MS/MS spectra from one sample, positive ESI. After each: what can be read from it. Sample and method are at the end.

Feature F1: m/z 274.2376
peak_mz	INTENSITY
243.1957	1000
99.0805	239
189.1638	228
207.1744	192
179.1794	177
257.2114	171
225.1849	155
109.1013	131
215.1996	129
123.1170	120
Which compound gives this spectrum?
Ion formula C15H32NO3+; adduct and structure open. Class: Fatty Acyls. (p = 1.00). Retention time: 22.2 min.
Fragment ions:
- m/z 99.0805 C6H11O+
- m/z 109.1013 C8H13+
- m/z 123.1170 C9H15+
- m/z 179.1794 C13H23+
- m/z 189.1638 C14H21+
- m/z 207.1744 C14H23O+
- m/z 225.1849 C14H25O2+
- m/z 243.1957 C14H27O3+
- m/z 257.2114 C15H29O3+

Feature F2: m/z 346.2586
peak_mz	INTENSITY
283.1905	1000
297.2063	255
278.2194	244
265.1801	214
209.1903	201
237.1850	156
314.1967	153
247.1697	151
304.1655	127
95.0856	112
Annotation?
C18H36NO5+; most likely C18H32O5 as [M+NH4]+. No structure assigned. (p = 0.96). Retention time: 22.2 min.
Fragment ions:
- m/z 95.0856 C7H11+
- m/z 209.1903 C14H25O+
- m/z 237.1850 C15H25O2+
- m/z 247.1697 C16H23O2+
- m/z 265.1801 C16H25O3+
- m/z 283.1905 C16H27O4+
- m/z 297.2063 C17H29O4+

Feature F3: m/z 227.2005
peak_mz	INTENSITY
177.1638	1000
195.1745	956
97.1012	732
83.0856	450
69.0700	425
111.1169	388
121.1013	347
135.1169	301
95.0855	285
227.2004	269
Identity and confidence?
Ion formula C14H27O2+; adduct and structure open. Class: Fatty Acyls. (p = 1.00). Retention time: 22.2 min.
Fragment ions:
- m/z 69.0700 C5H9+
- m/z 83.0856 C6H11+
- m/z 95.0855 C7H11+
- m/z 97.1012 C7H13+
- m/z 111.1169 C8H15+
- m/z 121.1013 C9H13+
- m/z 177.1638 C13H21+
- m/z 195.1745 C13H23O+
- m/z 227.2004 C14H27O2+ precursor

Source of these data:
Listed for the study as a whole: Synechococcus, environmental samples
Acquired on: Q Exactive HF
Preparation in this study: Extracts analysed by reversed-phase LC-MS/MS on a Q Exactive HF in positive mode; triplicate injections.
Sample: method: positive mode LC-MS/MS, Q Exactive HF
Dataset: DOM Interlab-LCMS 2021 - Lab24
Tags: InterLab Study, DOM
